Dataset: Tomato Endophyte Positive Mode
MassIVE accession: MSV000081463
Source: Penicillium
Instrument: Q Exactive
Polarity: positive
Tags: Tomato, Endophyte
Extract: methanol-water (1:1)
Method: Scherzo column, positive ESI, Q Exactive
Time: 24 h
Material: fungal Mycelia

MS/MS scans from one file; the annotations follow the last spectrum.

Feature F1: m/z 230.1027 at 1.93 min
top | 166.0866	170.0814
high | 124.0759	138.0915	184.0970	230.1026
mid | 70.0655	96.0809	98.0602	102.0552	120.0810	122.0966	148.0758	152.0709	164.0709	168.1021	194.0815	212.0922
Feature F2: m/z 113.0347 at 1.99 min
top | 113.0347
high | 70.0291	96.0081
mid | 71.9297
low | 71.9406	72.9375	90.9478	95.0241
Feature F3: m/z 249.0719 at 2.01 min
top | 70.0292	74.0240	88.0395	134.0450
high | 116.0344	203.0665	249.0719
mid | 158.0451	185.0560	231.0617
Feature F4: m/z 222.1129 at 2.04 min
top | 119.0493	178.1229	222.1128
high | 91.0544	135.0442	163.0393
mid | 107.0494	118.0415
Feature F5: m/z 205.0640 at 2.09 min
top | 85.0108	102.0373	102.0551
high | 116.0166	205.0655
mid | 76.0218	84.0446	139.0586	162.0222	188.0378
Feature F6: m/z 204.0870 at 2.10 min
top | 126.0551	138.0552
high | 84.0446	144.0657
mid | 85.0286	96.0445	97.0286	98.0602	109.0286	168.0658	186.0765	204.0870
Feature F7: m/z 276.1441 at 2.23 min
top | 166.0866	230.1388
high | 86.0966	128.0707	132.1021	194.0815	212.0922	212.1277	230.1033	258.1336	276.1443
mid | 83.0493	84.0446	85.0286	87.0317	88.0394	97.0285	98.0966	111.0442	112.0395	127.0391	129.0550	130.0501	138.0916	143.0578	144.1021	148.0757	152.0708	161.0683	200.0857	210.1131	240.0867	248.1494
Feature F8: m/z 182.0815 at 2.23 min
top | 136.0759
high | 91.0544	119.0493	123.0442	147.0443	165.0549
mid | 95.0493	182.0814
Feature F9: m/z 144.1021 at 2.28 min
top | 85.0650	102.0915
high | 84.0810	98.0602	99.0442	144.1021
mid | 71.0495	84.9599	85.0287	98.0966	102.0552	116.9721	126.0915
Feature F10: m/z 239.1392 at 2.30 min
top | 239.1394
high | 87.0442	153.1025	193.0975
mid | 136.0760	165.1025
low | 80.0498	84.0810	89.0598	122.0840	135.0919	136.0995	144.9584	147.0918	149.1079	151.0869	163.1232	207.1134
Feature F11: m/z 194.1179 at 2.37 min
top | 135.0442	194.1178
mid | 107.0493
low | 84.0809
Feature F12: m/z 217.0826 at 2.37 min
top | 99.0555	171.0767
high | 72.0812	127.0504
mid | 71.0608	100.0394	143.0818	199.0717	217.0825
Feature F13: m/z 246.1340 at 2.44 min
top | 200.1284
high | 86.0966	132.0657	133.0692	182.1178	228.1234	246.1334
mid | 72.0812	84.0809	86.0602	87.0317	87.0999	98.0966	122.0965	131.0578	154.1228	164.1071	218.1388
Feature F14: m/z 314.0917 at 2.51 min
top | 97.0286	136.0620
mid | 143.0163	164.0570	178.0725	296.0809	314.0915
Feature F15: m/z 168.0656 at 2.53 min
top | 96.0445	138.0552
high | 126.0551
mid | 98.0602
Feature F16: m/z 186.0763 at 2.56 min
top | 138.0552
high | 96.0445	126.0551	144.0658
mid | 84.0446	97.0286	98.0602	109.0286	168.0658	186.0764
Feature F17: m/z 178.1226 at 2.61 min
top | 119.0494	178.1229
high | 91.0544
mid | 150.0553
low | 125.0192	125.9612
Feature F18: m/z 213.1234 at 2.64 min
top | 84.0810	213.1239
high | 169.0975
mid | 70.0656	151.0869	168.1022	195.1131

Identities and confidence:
F1 (230.1027): The ion is C10H16NO5+. Likely class: Carboxylic acids and derivatives.
Fragment ions: 230.1026: C10H16NO5+ (precursor); 212.0922: C10H14NO4+ loss of H2O; 194.0815: C10H12NO3+ loss of 2 H2O; 184.0970: C9H14NO3+ loss of CH2O2; 170.0814: C8H12NO3+ loss of C2H4O2; 168.1021: C9H14NO2+ loss of CH2O3; 166.0866: C9H12NO2+ loss of CH2O2 + H2O; 164.0709: C9H10NO2+ loss of CH6O3; 152.0709: C8H10NO2+ loss of C2H6O3; 148.0758: C9H10NO+ loss of CH6O4; 138.0915: C8H12NO+ loss of C2H4O4; 124.0759: C7H10NO+ loss of C3H6O4; 122.0966: C8H12N+ loss of C2H4O5; 120.0810: C8H10N+ loss of C2H6O5; 102.0552: C4H8NO2+ loss of C6H8O3; 98.0602: C5H8NO+ loss of C5H8O4; 96.0809: C6H10N+ loss of C4H6O5; 70.0655: C4H8N+ loss of C6H8O5
F2 (113.0347): Uracil, C4H4N2O2, [M+H]+, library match (level 2). SMILES O=c1cc[nH]c(=O)[nH]1. Class: Diazines.
Fragment ions: 113.0347: C4H5N2O2+ (precursor); 96.0081: C4H2NO2+ loss of NH3; 95.0241: C4H3N2O+ loss of H2O; 70.0291: C3H4NO+ loss of HNCO
F3 (249.0719): [M+H]+ of C8H12N2O7. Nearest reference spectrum Aspartyl-Aspartate, NC(CC(=O)O)C(=O)NC(CC(=O)O)C(=O)O; the fit is partial, so an isomer is as likely. (Organic acids and derivatives / Carboxylic acids and derivatives).
Fragment ions: 249.0719: C8H13N2O7+ (precursor); 231.0617: C8H11N2O6+ loss of H2O; 203.0665: C7H11N2O5+ loss of CH2O2; 185.0560: C7H9N2O4+ loss of CH2O2 + H2O; 158.0451: C6H8NO4+ loss of C2H5NO3; 134.0450: C4H8NO4+ loss of C4H5NO3; 116.0344: C4H6NO3+ loss of C4H7NO4; 88.0395: C3H6NO2+ loss of C5H7NO5; 74.0240: C2H4NO2+ loss of C6H9NO5; 70.0292: C3H4NO+ loss of C5H9NO6
F4 (222.1129): The ion is C12H16NO3+.
Fragment ions: 222.1128: C12H16NO3+ (precursor); 178.1229: C11H16NO+ loss of CO2; 163.0393: C9H7O3+ loss of C3H9N; 135.0442: C8H7O2+ loss of C4H9NO; 119.0493: C8H7O+ loss of C4H9NO2; 118.0415: C8H6O+•; 107.0494: C7H7O+ loss of C5H9NO2; 91.0544: C7H7+ loss of C5H9NO3
F5 (205.0640): Level 3: related to the [M+H]+ ion of Cys-gly, NC(CS)C(O)=NCC(=O)O, with +C2H2 (+26.0157 Da). That gives C7H12N2O3S ([M+H]+). Treat the relationship as a lead only.
Fragment ions: 205.0655: C7H13N2O3S+ (precursor); 188.0378: C7H10NO3S+ loss of NH3; 162.0222: C5H8NO3S+ loss of C2H5N; 116.0166: C4H6NOS+ loss of C3H7NO2; 102.0551: C4H8NO2+ loss of C3H5NOS; 102.0373: C4H8NS+ loss of C3H5NO3; 85.0108: C4H5S+ loss of C3H8N2O3; 76.0218: C2H6NS+ loss of C5H7NO3
F6 (204.0870): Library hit: N-acetylglucosamine; C8H15NO6; [M+H-H2O]+; CC(=O)NC1C(O)OC(CO)C(O)C1O. Alternative with the same formula: N-Acetyl-D-Mannosamine (CC(O)=NC(C=O)C(O)C(O)C(O)CO). Compound class: Organic oxygen compounds / Organooxygen compounds.
Fragment ions: 204.0870: C8H14NO5+ (precursor); 186.0765: C8H12NO4+ loss of H2O; 168.0658: C8H10NO3+ loss of 2 H2O; 144.0657: C6H10NO3+ loss of C2H4O2; 138.0552: C7H8NO2+ loss of CH6O3; 126.0551: C6H8NO2+ loss of C2H6O3; 109.0286: C6H5O2+ loss of C2H9NO3; 98.0602: C5H8NO+ loss of C3H6O4; 97.0286: C5H5O2+ loss of C3H9NO3; 96.0445: C5H6NO+ loss of C3H8O4; 84.0446: C4H6NO+ loss of C4H8O4
F7 (276.1441): The ion is C12H22NO6+. Likely class: Carboxylic acids and derivatives.
Fragment ions: 276.1443: C12H22NO6+ (precursor); 258.1336: C12H20NO5+ loss of H2O; 248.1494: C11H22NO5+ loss of CO; 230.1388: C11H20NO4+ loss of CH2O2; 230.1033: C10H16NO5+ loss of C2H6O; 212.1277: C11H18NO3+ loss of CH2O2 + H2O; 212.0922: C10H14NO4+ loss of C2H8O2; 210.1131: C11H16NO3+ loss of CH6O3; 194.0815: C10H12NO3+ loss of C2H10O3; 166.0866: C9H12NO2+ loss of C3H10O4; 148.0757: C9H10NO+ loss of C3H12O5; 144.1021: C7H14NO2+ loss of C5H8O4; 138.0916: C8H12NO+ loss of C4H10O5; 132.1021: C6H14NO2+ loss of C6H8O4; 130.0501: C5H8NO3+ loss of C7H14O3; 129.0550: C6H9O3+ loss of C6H13NO3; 128.0707: C6H10NO2+ loss of C6H12O4; 127.0391: C6H7O3+ loss of C6H15NO3; 112.0395: C5H6NO2+ loss of C7H16O4; 111.0442: C6H7O2+ loss of C6H15NO4; 98.0966: C6H12N+ loss of C6H10O6; 97.0285: C5H5O2+ loss of C7H17NO4; 88.0394: C3H6NO2+ loss of C9H16O4; 86.0966: C5H12N+ loss of C7H10O6; 85.0286: C4H5O2+ loss of C8H17NO4; 84.0446: C4H6NO+ loss of C8H16O5; 83.0493: C5H7O+ loss of C7H15NO5
F8 (182.0815): The ion is C9H12NO3+. Likely class: Carboxylic acids and derivatives.
Fragment ions: 182.0814: C9H12NO3+ (precursor); 165.0549: C9H9O3+ loss of NH3; 147.0443: C9H7O2+ loss of H2O + NH3; 136.0759: C8H10NO+ loss of CH2O2; 123.0442: C7H7O2+ loss of C2H5NO; 119.0493: C8H7O+ loss of CH5NO2; 95.0493: C6H7O+ loss of C3H5NO2; 91.0544: C7H7+ loss of C2H5NO3
F9 (144.1021): The ion is C7H14NO2+.
Fragment ions: 144.1021: C7H14NO2+ (precursor); 126.0915: C7H12NO+ loss of H2O; 102.0915: C5H12NO+ loss of C2H2O; 102.0552: C4H8NO2+ loss of C3H6; 99.0442: C5H7O2+ loss of C2H7N; 98.0966: C6H12N+ loss of CH2O2; 98.0602: C5H8NO+ loss of C2H6O; 85.0650: C5H9O+ loss of C2H5NO; 85.0287: C4H5O2+ loss of C3H9N; 84.0810: C5H10N+ loss of C2H4O2; 71.0495: C4H7O+ loss of C3H7NO
F10 (239.1392): The ion is C12H19N2O3+.
Fragment ions: 239.1394: C12H19N2O3+ (precursor); 207.1134: C11H15N2O2+ loss of CH4O; 193.0975: C10H13N2O2+ loss of C2H6O; 165.1025: C9H13N2O+ loss of C3H6O2; 163.1232: C10H15N2+ loss of C2H4O3; 153.1025: C8H13N2O+ loss of C4H6O2; 151.0869: C8H11N2O+ loss of C4H8O2; 149.1079: C9H13N2+ loss of C3H6O3; 147.0918: C9H11N2+ loss of C3H8O3; 136.0995: C8H12N2+•; 136.0760: C8H10NO+ loss of C4H9NO2; 135.0919: C8H11N2+ loss of C4H8O3; 87.0442: C4H7O2+ loss of C8H12N2O; 84.0810: C5H10N+ loss of C7H9NO3; 80.0498: C5H6N+ loss of C7H13NO3
F11 (194.1179): The ion is C11H16NO2+.
Fragment ions: 194.1178: C11H16NO2+ (precursor); 135.0442: C8H7O2+ loss of C3H9N; 107.0493: C7H7O+ loss of C4H9NO; 84.0809: C5H10N+ loss of C6H6O2
F12 (217.0826): Ion C8H13N2O5+, likely [M+H]+ of C8H12N2O5; structure open. Likely class: Carboxylic acids and derivatives.
Fragment ions: 217.0825: C8H13N2O5+ (precursor); 199.0717: C8H11N2O4+ loss of H2O; 171.0767: C7H11N2O3+ loss of CH2O2; 143.0818: C6H11N2O2+ loss of C2H2O3; 127.0504: C5H7N2O2+ loss of C3H6O3; 100.0394: C4H6NO2+ loss of C4H7NO3; 99.0555: C4H7N2O+ loss of C4H6O4; 72.0812: C4H10N+ loss of C4H3NO5; 71.0608: C3H7N2+ loss of C5H6O5
Possible structures for C8H12N2O5 [M+H]+ (probability): 0.20 CC1NC(=O)C(CC(O)C(=O)O)NC1=O (in silico); 0.80 not listed
F13 (246.1340): The ion is C11H20NO5+. Likely class: Carboxylic acids and derivatives.
Fragment ions: 246.1334: C11H20NO5+ (precursor); 228.1234: C11H18NO4+ loss of H2O; 218.1388: C10H20NO4+ loss of CO; 200.1284: C10H18NO3+ loss of CH2O2; 182.1178: C10H16NO2+ loss of CH2O2 + H2O; 164.1071: C10H14NO+ loss of CH6O4; 154.1228: C9H16NO+ loss of C2H4O4; 132.0657: C5H10NO3+ loss of C6H10O2; 122.0965: C8H12N+ loss of C3H8O5; 98.0966: C6H12N+ loss of C5H8O5; 86.0966: C5H12N+ loss of C6H8O5; 86.0602: C4H8NO+ loss of C7H12O4; 84.0809: C5H10N+ loss of C6H10O5; 72.0812: C4H10N+ loss of C7H10O5
F14 (314.0917): Tentative: 5'-Deoxy-5'-(methylsulfinyl)adenosine (C11H15N5O4S, [M+H]+), CS(=O)CC1OC(n2cnc3c(N)ncnc32)C(O)C1O, or a close isomer. Belongs to 5'-deoxyribonucleosides.
Fragment ions: 314.0915: C11H16N5O4S+ (precursor); 178.0725: C7H8N5O+ loss of C4H8O3S; 164.0570: C6H6N5O+ loss of C5H10O3S; 143.0163: C6H7O2S+ loss of C5H9N5O2; 136.0620: C5H6N5+ loss of C6H10O4S; 97.0286: C5H5O2+
F15 (168.0656): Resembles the [M+H-2H2O]+ spectrum of N-acetylglucosamine (CC(=O)NC1C(O)OC(CO)C(O)C1O, m/z 186.0761); the precursor differs by -H2O. Ion formula C8H10NO3+. The link is tentative.
Fragment ions: 138.0552: C7H8NO2+ loss of CH2O; 126.0551: C6H8NO2+ loss of C2H2O; 98.0602: C5H8NO+ loss of C3H2O2; 96.0445: C5H6NO+ loss of C3H4O2
F16 (186.0763): The ion is C8H12NO4+. Likely class: Organooxygen compounds.
Fragment ions: 186.0764: C8H12NO4+ (precursor); 168.0658: C8H10NO3+ loss of H2O; 144.0658: C6H10NO3+ loss of C2H2O; 138.0552: C7H8NO2+ loss of CH4O2; 126.0551: C6H8NO2+ loss of C2H4O2; 109.0286: C6H5O2+ loss of C2H7NO2; 98.0602: C5H8NO+ loss of C3H4O3; 97.0286: C5H5O2+ loss of C3H7NO2; 96.0445: C5H6NO+ loss of C3H6O3; 84.0446: C4H6NO+ loss of C4H6O3
Possible structures (probability): 0.30 N-acetylglucosamine, CC(=O)NC1C(O)OC(CO)C(O)C1O as [M+H-2H2O]+; 0.13 N-Acetyl-D-Mannosamine, CC(=O)NC(C=O)C(O)C(O)C(O)CO as [M+H-2H2O]+; 0.09 CC(=O)NC1C2OCC(O2)C(O)C1O as [M+H-H2O]+; 0.08 2-Acetamidoglucal, CC(=O)NC1=COC(CO)C(O)C1O as [M+H-H2O]+; 0.06 CC(=O)NC1=CC(O)C(CO)OC1O as [M+H-H2O]+; 0.34 not listed
F17 (178.1226): The ion is C11H16NO+.
Fragment ions: 178.1229: C11H16NO+ (precursor); 119.0494: C8H7O+ loss of C3H9N; 91.0544: C7H7+ loss of C4H9NO
Possible structures for C11H16NO [M]+ (probability): 0.12 [(E)-2-(4-hydroxyphenyl)ethenyl]-trimethylazanium, C[N+](C)(C)C=Cc1ccc(O)cc1; 0.10 trimethyl(phenacyl)azanium, C[N+](C)(C)CC(=O)c1ccccc1; 0.06 trimethyl-(4-methylbenzoyl)azanium, Cc1ccc(C(=O)[N+](C)(C)C)cc1; 0.05 (2-formylphenyl)methyl-trimethylazanium, C[N+](C)(C)Cc1ccccc1C=O; 0.67 not listed
F18 (213.1234): The ion is C10H17N2O3+. Likely class: Carboxylic acids and derivatives.
Fragment ions: 213.1239: C10H17N2O3+ (precursor); 195.1131: C10H15N2O2+ loss of H2O; 169.0975: C8H13N2O2+ loss of C2H4O; 168.1022: C9H14NO2+ loss of CH3NO; 151.0869: C8H11N2O+ loss of C2H6O2; 84.0810: C5H10N+ loss of C5H7NO3; 70.0656: C4H8N+ loss of C6H9NO3
